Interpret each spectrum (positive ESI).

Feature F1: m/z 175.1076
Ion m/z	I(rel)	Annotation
60.056	29
70.065	100	C4H8N+
72.081	31	C4H10N+
84.081	60	C5H10N+ loss of C2H5NO3
112.076	45	C6H10NO+ loss of CH5NO2
137.169	21
Result: The ion is C7H15N2O3+. Class: Carboxylic acids and derivatives. (p = 0.99). Retention time: 1064 s. Collision energy 50.
Ranked candidates for C7H14N2O3 [M+H]+: N-epsilon-Formyl-L-lysine, NC(CCCCNC=O)C(=O)O, p=0.20; something else, p=0.80

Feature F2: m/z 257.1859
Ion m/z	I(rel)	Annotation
70.065	20	C4H8N+
84.081	14	C5H10N+
98.060	32	C5H8NO+
98.096	100	C6H12N+
223.202	7
Result: The ion is C13H25N2O3+. (p = 0.97). Retention time: 1063 s. Collision energy 50.

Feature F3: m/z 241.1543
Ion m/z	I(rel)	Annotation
55.054	26	C4H7+
70.065	59	C4H8N+
72.081	100	C4H10N+
82.065	65	C5H8N+
86.096	30	C5H12N+
241.155	37	C12H21N2O3+ (precursor)
Result: Likely formula C12H20N2O3 ([M+H]+, ion C12H21N2O3+). Class: Carboxylic acids and derivatives. (p = 0.88). Retention time: 1065 s. Collision energy 50.

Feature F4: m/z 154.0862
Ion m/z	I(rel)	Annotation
49.912	34
108.081	44	C7H10N+ loss of CH2O2
126.091	37	C7H12NO+ loss of CO
132.938	32
154.086	100	C8H12NO2+ (precursor)
Result: The ion is C8H12NO2+. (p = 0.99). Retention time: 1063 s. Collision energy 50.
Ranked candidates for C8H11NO2 [M+H]+: O=CN1CCC2CCC(=O)C21, p=0.10; something else, p=0.90

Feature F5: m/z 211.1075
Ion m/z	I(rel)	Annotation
65.885	10
70.065	100	C4H8N+
72.081	26	C4H10N+
84.081	66	C5H10N+
86.096	15	C5H12N+
98.060	73	C5H8NO+
111.055	15	C5H7N2O+
112.076	12	C6H10NO+ loss of C4H5NO2
126.055	13	C6H8NO2+ loss of C4H7NO
Result: The ion is C10H15N2O3+. (p = 0.99). Retention time: 1064 s. Collision energy 50.

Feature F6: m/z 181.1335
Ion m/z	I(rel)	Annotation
41.951	37
70.065	100	C4H8N+
84.044	61	C4H6NO+ loss of C6H11N
153.138	59	C9H17N2+ loss of CO
Result: The ion is C10H17N2O+. (p = 1.00). Retention time: 1063 s. Collision energy 50.

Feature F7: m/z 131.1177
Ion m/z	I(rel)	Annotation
41.038	12	C3H5+ loss of C3H10N2O
46.029	27	CH4NO+ loss of C5H11N
58.029	33	C2H4NO+ loss of C4H11N
69.070	49	C5H9+ loss of CH6N2O
72.081	11	C4H10N+ loss of C2H5NO
85.084	39
86.096	100	C5H12N+ loss of CH3NO
103.054	37
114.091	43	C6H12NO+ loss of NH3
131.118	27	C6H15N2O+ (precursor)
Result: Likely formula C6H14N2O ([M+H]+, ion C6H15N2O+). Class: Carboxylic acids and derivatives. (p = 0.97). Retention time: 1064 s. Collision energy 50.
Ranked candidates for C6H14N2O [M+H]+: N-(5-aminopentyl)formamide, NCCCCCNC=O, p=0.45; something else, p=0.55

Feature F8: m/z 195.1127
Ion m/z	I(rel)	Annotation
45.034	43	C2H5O+
70.065	100	C4H8N+
98.060	61	C5H8NO+ loss of C5H7NO
195.111	56	C10H15N2O2+ (precursor)
Result: The ion is C10H15N2O2+. (p = 0.99). Retention time: 1063 s. Collision energy 50.

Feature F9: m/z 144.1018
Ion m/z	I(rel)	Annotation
55.054	12	C4H7+ loss of C3H7NO2
56.949	9
70.065	20	C4H8N+ loss of C3H6O2
82.064	9	C5H8N+ loss of C2H6O2
98.060	49	C5H8NO+ loss of C2H6O
98.096	100	C6H12N+ loss of CH2O2
117.102	11
122.111	10
144.102	17	C7H14NO2+ (precursor)
Result: The ion is C7H14NO2+. (p = 1.00). Retention time: 1064 s. Collision energy 50.

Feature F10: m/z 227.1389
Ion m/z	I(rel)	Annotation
58.065	50	C3H8N+
70.065	92	C4H8N+
72.081	48	C4H10N+
82.065	78	C5H8N+
86.097	43	C5H12N+
102.877	40
113.071	41	C5H9N2O+
126.086	39
153.139	100	C9H17N2+ loss of C2H2O3
181.134	81	C10H17N2O+ loss of CH2O2
Result: Likely formula C11H18N2O3 ([M+H]+, ion C11H19N2O3+). Class: Carboxylic acids and derivatives. (p = 0.95). Retention time: 1064 s. Collision energy 50.
Ranked candidates for C11H18N2O3 [M+H]+: cyclo(L-Leu-L-4-Hyp), CC(C)CC1NC(=O)C2CC(O)CN2C1=O, p=0.12; CC(C)CC1NC(=O)C2C(O)CCN2C1=O, p=0.10; CCC(C)C1NC(=O)C2C(O)CCN2C1=O, p=0.07; CCC(C)C1NC(=O)C2CCC(O)N2C1=O, p=0.04; Staphyloamide A, CCC(C)C1NC(=O)C2(O)CCCN2C1=O, p=0.04; something else, p=0.63

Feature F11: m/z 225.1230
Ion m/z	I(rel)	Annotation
58.065	64	C3H8N+
84.044	89	C4H6NO+
86.060	39	C4H8NO+
86.096	100	C5H12N+
225.123	42	C11H17N2O3+ (precursor)
Result: The ion is C11H17N2O3+. (p = 0.98). Retention time: 1065 s. Collision energy 50.

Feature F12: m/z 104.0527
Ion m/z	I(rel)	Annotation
56.049	100	C3H6N+ loss of CH4S
57.034	4
58.065	11	C3H8N+ loss of CH2S
61.011	51	C2H5S+ loss of C2H5N
69.034	3
74.060	4
87.044	6
Result: The ion is C4H10NS+. May be an in-source fragment. (p = 1.00). Retention time: 1065 s. Collision energy 50.

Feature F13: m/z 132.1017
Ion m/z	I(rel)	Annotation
41.039	3	C3H5+ loss of C3H9NO2
43.054	2	C3H7+ loss of C3H7NO2
44.049	11	C2H6N+ loss of C4H8O2
56.050	3
57.033	10
58.029	3
69.070	6	C5H9+ loss of CH5NO2
86.060	5
86.096	100	C5H12N+ loss of CH2O2
132.102	3	C6H14NO2+ (precursor)
Result: [M+H]+ of C6H13NO2. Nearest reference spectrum Leucine, CC(C)CC(N)C(=O)O; the fit is partial, so an isomer is as likely. Could also be Norleucine (CCCCC(N)C(=O)O). Belongs to Organic acids and derivatives / Carboxylic acids and derivatives. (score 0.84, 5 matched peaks). Retention time: 1064 s. Collision energy 50.

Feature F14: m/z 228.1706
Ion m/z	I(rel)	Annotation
70.065	69	C4H8N+
72.081	56	C4H10N+
84.081	84	C5H10N+
127.087	50	C6H11N2O+
183.149	53	C10H19N2O+ loss of CH3NO
211.144	100	C11H19N2O2+ loss of NH3
Result: The ion is C11H22N3O2+. (p = 0.97). Retention time: 1063 s. Collision energy 50.

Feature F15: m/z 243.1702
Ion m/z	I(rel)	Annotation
56.049	15	C3H6N+
84.044	17	C4H6NO+
84.081	81	C5H10N+
86.097	26	C5H12N+
98.060	31	C5H8NO+
98.096	100	C6H12N+
140.906	13
226.162	17
226.252	28
Result: The ion is C12H23N2O3+. (p = 0.96). Retention time: 1063 s. Collision energy 50.

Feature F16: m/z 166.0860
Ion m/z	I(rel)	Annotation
79.054	2	C6H7+ loss of C3H5NO2
93.070	3	C7H9+ loss of C2H3NO2
103.054	16	C8H7+ loss of CH5NO2
107.049	3	C7H7O+ loss of C2H5NO
120.081	100	C8H10N+ loss of CH2O2
131.049	2	C9H7O+ loss of H2O + NH3
Result: Putatively Phenylalanine (C9H11NO2, [M+H]+): NC(Cc1ccccc1)C(=O)O. Compound class: Carboxylic acids and derivatives. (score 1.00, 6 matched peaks). Retention time: 1064 s. Collision energy 50.

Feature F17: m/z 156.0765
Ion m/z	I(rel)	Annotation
60.057	8
72.924	6
83.060	13	C4H7N2+ loss of C2H3NO2
93.045	13	C5H5N2+ loss of CH5NO2
95.060	8	C5H7N2+ loss of CH3NO2
109.064	6
110.071	100	C5H8N3+ loss of CH2O2
125.052	6
Result: The ion is C6H10N3O2+. Class: Carboxylic acids and derivatives. (p = 1.00). Retention time: 1065 s. Collision energy 50.

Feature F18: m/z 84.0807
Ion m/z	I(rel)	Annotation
47.906	2
55.054	3	C4H7+ loss of CH3N
56.049	24	C3H6N+ loss of C2H4
64.082	3
84.081	100	C5H10N+ (precursor)
Result: The ion is C5H10N+. May be an in-source fragment. (p = 1.00). Retention time: 1063 s. Collision energy 50.

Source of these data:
Sample origin: Escherichia coli
MS platform: Thermo Orbitrap Exploris 240
Strain: clinical isolate
Material: culture supernatant
Time: 2 h
Dose: 4x MIC
Study: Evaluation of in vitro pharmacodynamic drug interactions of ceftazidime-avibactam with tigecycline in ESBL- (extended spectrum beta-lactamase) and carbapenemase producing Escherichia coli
